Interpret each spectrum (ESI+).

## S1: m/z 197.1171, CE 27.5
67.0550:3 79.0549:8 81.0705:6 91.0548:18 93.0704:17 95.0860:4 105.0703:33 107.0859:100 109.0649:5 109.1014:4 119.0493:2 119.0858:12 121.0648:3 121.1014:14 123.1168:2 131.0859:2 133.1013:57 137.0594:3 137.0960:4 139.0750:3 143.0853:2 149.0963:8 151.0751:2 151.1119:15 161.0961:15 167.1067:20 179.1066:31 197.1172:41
Level 3: C11H16O3 | [M+H]+ | Loliolide or isomer | CC1(C)CC(O)CC2(C)OC(=O)C=C12. Compound class: Organoheterocyclic compounds > Benzofurans. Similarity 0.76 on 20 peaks.
Annotated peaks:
- m/z 79.0549 C6H7+
- m/z 81.0705 C6H9+
- m/z 91.0548 C7H7+
- m/z 93.0704 C7H9+
- m/z 95.0860 C7H11+
- m/z 105.0703 C8H9+
- m/z 107.0859 C8H11+
- m/z 109.0649 C7H9O+
- m/z 109.1014 C8H13+
- m/z 119.0493 C8H7O+
- m/z 119.0858 C9H11+
- m/z 121.0648 C8H9O+
- m/z 123.1168 C9H15+
- m/z 131.0859 C10H11+
- m/z 133.1013 C10H13+
- m/z 137.0594 C8H9O2+
- m/z 137.0960 C9H13O+
- m/z 143.0853 C11H11+
- m/z 151.0751 C9H11O2+
- m/z 151.1119 C10H15O+
- m/z 161.0961 C11H13O+
- m/z 179.1066 C11H15O2+
- m/z 197.1172 C11H17O3+ (precursor)

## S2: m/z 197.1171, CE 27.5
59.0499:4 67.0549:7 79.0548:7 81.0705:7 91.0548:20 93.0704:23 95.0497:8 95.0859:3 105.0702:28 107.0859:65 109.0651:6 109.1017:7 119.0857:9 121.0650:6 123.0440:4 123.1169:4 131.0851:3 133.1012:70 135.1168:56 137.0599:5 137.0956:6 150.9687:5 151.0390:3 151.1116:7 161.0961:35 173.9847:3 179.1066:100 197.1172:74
C11H16O3, seen as [M+H]+. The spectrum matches Loliolide, CC1(C)CC(O)CC2(C)OC(=O)C=C12 (MSI level 2). Class: Organoheterocyclic compounds / Benzofurans. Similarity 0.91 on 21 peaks.
Annotated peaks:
- m/z 79.0548 C6H7+
- m/z 81.0705 C6H9+
- m/z 91.0548 C7H7+
- m/z 93.0704 C7H9+
- m/z 95.0497 C6H7O+
- m/z 95.0859 C7H11+
- m/z 105.0702 C8H9+
- m/z 107.0859 C8H11+
- m/z 109.0651 C7H9O+
- m/z 109.1017 C8H13+
- m/z 119.0857 C9H11+
- m/z 121.0650 C8H9O+
- m/z 123.0440 C7H7O2+
- m/z 123.1169 C9H15+
- m/z 131.0851 C10H11+
- m/z 133.1012 C10H13+
- m/z 135.1168 C10H15+
- m/z 137.0599 C8H9O2+
- m/z 137.0956 C9H13O+
- m/z 151.1116 C10H15O+
- m/z 161.0961 C11H13O+
- m/z 179.1066 C11H15O2+
- m/z 197.1172 C11H17O3+ (precursor)

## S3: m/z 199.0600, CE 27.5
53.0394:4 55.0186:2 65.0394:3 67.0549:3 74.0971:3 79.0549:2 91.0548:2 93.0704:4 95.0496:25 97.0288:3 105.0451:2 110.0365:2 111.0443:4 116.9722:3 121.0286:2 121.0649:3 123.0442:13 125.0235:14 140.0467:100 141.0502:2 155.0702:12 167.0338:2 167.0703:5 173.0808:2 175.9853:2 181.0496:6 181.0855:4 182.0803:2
Level 2: Syringic acid | C9H10O5 | [M+H]+ | COc1cc(C(=O)O)cc(OC)c1O No standard was run, so an isomer is possible. Class: Benzenoids / Benzene and substituted derivatives. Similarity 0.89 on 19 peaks.
Annotated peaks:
- m/z 53.0394 C4H5+
- m/z 55.0186 C3H3O+
- m/z 65.0394 C5H5+
- m/z 67.0549 C5H7+
- m/z 95.0496 C6H7O+
- m/z 97.0288 C5H5O2+
- m/z 111.0443 C6H7O2+
- m/z 121.0286 C7H5O2+
- m/z 123.0442 C7H7O2+
- m/z 125.0235 C6H5O3+
- m/z 140.0467 C7H8O3+•
- m/z 155.0702 C8H11O3+
- m/z 167.0338 C8H7O4+
- m/z 181.0496 C9H9O4+

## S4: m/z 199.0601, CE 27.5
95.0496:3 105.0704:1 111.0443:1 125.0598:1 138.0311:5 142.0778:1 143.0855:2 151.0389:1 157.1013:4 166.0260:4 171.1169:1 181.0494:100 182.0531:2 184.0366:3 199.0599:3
Likely formula C9H10O5 ([M+H]+, ion C9H11O5+). Likely class: Benzene and substituted derivatives. Confidence 0.99.
Chance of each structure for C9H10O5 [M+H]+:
- 4-hydroxy-2,6-dimethoxybenzoic acid, COc1cc(O)cc(OC)c1C(=O)O, p=0.15
- 2-Hydroxy-4,6-dimethoxybenzoic acid, COc1cc(O)c(C(=O)O)c(OC)c1, p=0.11
- something else, p=0.74
Annotated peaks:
- m/z 181.0494 C9H9O4+
- m/z 199.0599 C9H11O5+ (precursor)

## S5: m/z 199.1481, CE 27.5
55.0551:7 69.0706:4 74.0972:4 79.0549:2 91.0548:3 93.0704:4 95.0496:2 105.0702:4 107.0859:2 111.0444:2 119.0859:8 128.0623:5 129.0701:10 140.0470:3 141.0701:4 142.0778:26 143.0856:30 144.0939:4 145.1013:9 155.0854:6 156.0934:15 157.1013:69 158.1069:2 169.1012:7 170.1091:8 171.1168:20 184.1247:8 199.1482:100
Composition C15H19+; not identified further. Confidence 1.00.
Annotated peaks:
- m/z 55.0551 C4H7+
- m/z 69.0706 C5H9+
- m/z 91.0548 C7H7+
- m/z 93.0704 C7H9+
- m/z 105.0702 C8H9+
- m/z 119.0859 C9H11+
- m/z 129.0701 C10H9+
- m/z 141.0701 C11H9+
- m/z 142.0778 C11H10+•
- m/z 143.0856 C11H11+
- m/z 145.1013 C11H13+
- m/z 155.0854 C12H11+
- m/z 156.0934 C12H12+•
- m/z 157.1013 C12H13+
- m/z 169.1012 C13H13+
- m/z 170.1091 C13H14+•
- m/z 171.1168 C13H15+
- m/z 184.1247 C14H16+•
- m/z 199.1482 C15H19+ (precursor)

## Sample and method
Study organism: Carya illinoinensis
Instrument: Q Exactive
Project: Reference metabolome of Carya illinoinensis, several tissues, redundant spectra removed
